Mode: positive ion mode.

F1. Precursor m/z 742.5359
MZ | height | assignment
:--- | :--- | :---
55.0548 | 12.9 | C4H7+
57.0704 | 25.4 | C4H9+
67.0546 | 67.7 | C5H7+
69.0702 | 61.2 | C5H9+
71.0857 | 8.9 | C5H11+
79.0543 | 13.3 | C6H7+
81.0700 | 100.0 | C6H9+
83.0857 | 34.3 | C6H11+
85.1014 | 8.0 | C6H13+
93.0698 | 38.2 | C7H9+
95.0855 | 94.8 | C7H11+
97.1012 | 27.1 | C7H13+
107.0858 | 28.2 | C8H11+
109.1013 | 54.6 | C8H13+
121.1011 | 25.2 | C9H13+
123.1174 | 10.9 | C9H15+
135.1169 | 33.6 | C10H15+
137.1322 | 7.7 | C10H17+
147.1169 | 7.8 | C11H15+
149.1324 | 9.6 | C11H17+
184.0735 | 6.9 | C5H15NO4P+
226.9408 | 5.8 | 
265.1469 | 6.7 | 
339.2867 | 6.9 | 
468.4134 | 6.9 | 
601.5179 | 89.7 | C39H69O4+
602.5213 | 13.0 | 
702.4499 | 6.5 | 
Which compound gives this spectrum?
Ion formula C41H77NO8P+; adduct and structure open. Likely class: Glycerophospholipids. Observed at 527 s.

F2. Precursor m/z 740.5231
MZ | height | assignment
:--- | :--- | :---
57.0704 | 97.3 | C4H9+
67.0547 | 43.6 | C5H7+
69.0703 | 37.9 | C5H9+
71.0858 | 83.9 | C5H11+
79.0544 | 11.6 | C6H7+
81.0700 | 75.7 | C6H9+
83.0857 | 32.1 | C6H11+
85.1013 | 55.5 | C6H13+
93.0700 | 9.0 | C7H9+
95.0856 | 98.7 | C7H11+
97.1012 | 25.6 | C7H13+
107.0857 | 11.7 | C8H11+
109.1011 | 55.5 | C8H13+
119.0860 | 10.2 | C9H11+
120.9659 | 28.6 | 
121.1012 | 11.8 | C9H13+
123.1169 | 12.2 | C9H15+
135.1173 | 9.6 | C10H15+
164.0085 | 23.2 | 
211.2054 | 9.5 | C14H27O+
260.9353 | 9.7 | 
313.2739 | 25.0 | C19H37O3+
439.3788 | 9.1 | C27H51O4+
467.4104 | 100.0 | C29H55O4+
468.4212 | 8.1 | C32H54NO+
495.4400 | 60.6 | C31H59O4+
523.4709 | 26.3 | C33H63O4+
599.5050 | 35.7 | C39H67O4+
What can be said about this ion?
[M+H]+ of PE 36:4, C41H74NO8P (rule-based lipid annotation). Observed at 543 s.

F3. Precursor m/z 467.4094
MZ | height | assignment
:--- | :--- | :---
55.0547 | 3.7 | 
57.0704 | 100.0 | C4H9+
67.0546 | 25.4 | C5H7+
69.0702 | 16.1 | C5H9+
71.0858 | 92.8 | C5H11+
81.0700 | 56.7 | C6H9+
83.0856 | 24.1 | C6H11+
85.0650 | 3.6 | 
85.1013 | 63.6 | C6H13+
95.0855 | 82.9 | C7H11+
97.1011 | 10.7 | C7H13+
109.1013 | 25.0 | C8H13+
111.1168 | 3.5 | 
112.9080 | 2.9 | 
123.1168 | 12.2 | C9H15+
137.1321 | 5.0 | C10H17+
155.1432 | 31.4 | C10H19O+
239.2374 | 4.1 | C16H31O+
467.4091 | 70.4 | C29H55O4+ precursor
What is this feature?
Ion formula C29H55O4+; adduct and structure open. Likely class: Glycerolipids. Observed at 597 s.

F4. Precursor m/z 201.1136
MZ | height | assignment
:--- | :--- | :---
121.0764 | 82.8 | C7H9N2+ (C4H4N2 lost)
122.0712 | 67.3 | C6H8N3+ (C5H5N lost)
162.1028 | 96.4 | C9H12N3+ (C2HN lost)
163.0985 | 100.0 | C8H11N4+ (C3H2 lost)
187.0982 | 76.9 | C10H11N4+ (CH2 lost)
What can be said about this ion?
Likely formula C11H12N4 ([M+H]+, ion C11H13N4+). Observed at 604 s.
Ranked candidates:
  1-[(4-amino-2-methylpyrimidin-5-yl)methyl]pyridinium, Cc1ncc(C[n+]2ccccc2)c(N)n1 as [M]+ (0.18)
  6-N-(pyridin-2-ylmethyl)pyridine-2,6-diamine, Nc1cccc(NCc2ccccn2)n1 as [M+H]+ (0.04)
  not listed (0.78)

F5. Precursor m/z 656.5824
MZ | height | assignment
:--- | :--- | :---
57.0704 | 57.0 | C4H9+
67.0545 | 8.5 | C5H7+
69.0701 | 9.2 | C5H9+
71.0494 | 21.6 | C4H7O+
71.0858 | 74.1 | C5H11+
81.0699 | 26.0 | C6H9+
83.0855 | 20.1 | C6H11+
85.1012 | 32.4 | C6H13+
91.9122 | 5.1 | 
95.0855 | 49.5 | C7H11+
97.1014 | 5.8 | C7H13+
99.0804 | 28.2 | C6H11O+
109.1012 | 30.7 | C8H13+
123.1170 | 6.8 | C9H15+
124.8970 | 4.0 | 
183.0325 | 3.7 | 
211.2064 | 5.7 | C14H27O+
239.2376 | 7.1 | C16H31O+
355.2846 | 8.8 | C21H39O4+
383.3156 | 100.0 | C23H43O4+
384.3182 | 6.8 | 
411.3489 | 17.4 | 
412.3504 | 4.3 | 
523.4685 | 32.3 | 
619.2498 | 4.3 | 
623.9696 | 4.7 | 
Identity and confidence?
Likely formula C39H74O6 ([M+NH4]+, ion C39H78NO6+). Likely class: Glycerolipids. Observed at 612 s.

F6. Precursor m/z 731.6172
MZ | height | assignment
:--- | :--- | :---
57.0704 | 100.0 | C4H9+
67.0545 | 24.4 | C5H7+
69.0703 | 8.7 | C5H9+
71.0858 | 81.2 | C5H11+
81.0700 | 44.5 | C6H9+
83.0858 | 31.5 | C6H11+
85.1013 | 41.3 | C6H13+
95.0857 | 71.2 | C7H11+
97.1012 | 13.5 | C7H13+
99.0804 | 13.6 | C6H11O+
109.1013 | 47.2 | C8H13+
123.1170 | 7.3 | C9H15+
127.1114 | 7.4 | C8H15O+
198.0165 | 6.3 | 
226.0520 | 5.4 | 
332.7769 | 6.3 | 
425.3640 | 11.8 | C26H49O4+
439.3780 | 10.0 | C27H51O4+
447.3463 | 23.2 | C26H48NaO4+
453.3923 | 8.2 | 
461.3635 | 8.0 | 
475.3780 | 10.9 | 
487.2349 | 6.2 | 
570.4869 | 6.6 | 
731.6147 | 88.9 | C44H84NaO6+ precursor
Identity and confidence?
Best ion formula, uncertain: C44H84NaO6+. Observed at 629 s.

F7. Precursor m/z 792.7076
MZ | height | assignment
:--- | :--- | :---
55.0547 | 9.6 | C4H7+
57.0704 | 54.9 | C4H9+
67.0546 | 53.6 | C5H7+
69.0703 | 37.0 | C5H9+
71.0857 | 67.3 | C5H11+
81.0700 | 89.7 | C6H9+
83.0855 | 46.5 | C6H11+
85.1010 | 32.2 | C6H13+
93.0699 | 11.6 | C7H9+
95.0855 | 100.0 | C7H11+
95.8836 | 6.6 | 
97.1012 | 29.6 | C7H13+
107.0855 | 9.3 | C8H11+
109.1012 | 57.6 | C8H13+
111.1171 | 6.6 | C8H15+
121.1009 | 13.9 | C9H13+
123.1167 | 26.6 | C9H15+
135.1164 | 13.4 | C10H15+
137.1328 | 6.8 | C10H17+
183.1746 | 10.7 | C12H23O+
223.1283 | 6.8 | 
283.9610 | 8.0 | 
491.4108 | 12.1 | C31H55O4+
493.4259 | 64.1 | C31H57O4+
495.4406 | 40.7 | C31H59O4+
519.4411 | 10.7 | C33H59O4+
Identity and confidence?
Best ion formula, uncertain: C49H94NO6+. Observed at 667 s.

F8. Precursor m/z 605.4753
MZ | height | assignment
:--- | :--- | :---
57.0703 | 27.3 | C4H9+
67.0547 | 5.9 | C5H7+
69.0703 | 5.4 | C5H9+
71.0495 | 23.4 | C4H7O+
71.0858 | 23.2 | C5H11+
81.0702 | 21.8 | C6H9+
83.0857 | 16.1 | C6H11+
85.1013 | 19.1 | C6H13+
90.9766 | 4.5 | 
95.0854 | 39.5 | C7H11+
97.1010 | 12.3 | C7H13+
109.1013 | 19.2 | C8H13+
123.1166 | 4.9 | C9H15+
150.0423 | 3.4 | 
166.0461 | 3.5 | 
183.1751 | 4.1 | C12H23O+
327.2526 | 16.7 | C19H35O4+
341.8646 | 4.2 | 
349.2361 | 8.1 | C19H34NaO4+
355.2850 | 15.9 | C21H39O4+
377.2661 | 17.8 | C21H38NaO4+
383.3136 | 4.4 | C21H44NaO4+
495.4404 | 20.9 | 
517.4211 | 21.1 | C31H58NaO4+ (C4H8O2 lost)
605.4756 | 100.0 | C35H66NaO6+ precursor
Best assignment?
Likely formula C35H66O6 ([M+Na]+, ion C35H66NaO6+). Likely class: Glycerolipids. Observed at 670 s.

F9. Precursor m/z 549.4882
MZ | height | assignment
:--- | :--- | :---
57.0703 | 82.3 | C4H9+
67.0547 | 40.6 | C5H7+
69.0702 | 38.9 | C5H9+
71.0857 | 42.8 | C5H11+
81.0700 | 89.6 | C6H9+
90.9767 | 32.3 | 
95.0855 | 100.0 | C7H11+
97.1012 | 21.6 | C7H13+
109.1011 | 38.3 | C8H13+
136.1294 | 20.9 | 
211.2037 | 25.2 | 
277.2484 | 17.3 | 
387.8833 | 18.6 | 
549.4883 | 87.3 | C35H65O4+ precursor
Best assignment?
Likely formula C35H66O5 ([M+H-H2O]+, ion C35H65O4+). Likely class: Glycerolipids. Observed at 704 s.

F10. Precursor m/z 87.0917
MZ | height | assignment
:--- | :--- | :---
56.0499 | 1.5 | 
58.0656 | 10.2 | C3H8N+ (CH3N lost)
59.0608 | 28.6 | C2H7N2+ (C2H4 lost)
60.0448 | 11.9 | 
68.0498 | 0.8 | 
69.0338 | 0.9 | 
69.0702 | 1.0 | 
70.0290 | 1.4 | 
70.0654 | 53.3 | C4H8N+ (NH3 lost)
71.0132 | 0.8 | 
71.0688 | 1.2 | 
87.0917 | 100.0 | C4H11N2+ precursor
Best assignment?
Likely formula C4H10N2 ([M+H]+, ion C4H11N2+). Observed at 706 s.
Ranked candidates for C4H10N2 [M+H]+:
  Piperazine, C1CNCCN1 (0.40)
  2-methylazetidin-2-amine, CC1(N)CCN1 (0.05)
  pyrrolidin-3-amine, NC1CCNC1 (0.04)
  not listed (0.51)

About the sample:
Acquired on: Q Exactive
Run details: run type: blank; method: C18 RP-UHPLC positive, Q Exactive
Dataset: cheese cultures - Jan 2018
Tags: cheese, bacteria, fungi, untargeted
MassIVE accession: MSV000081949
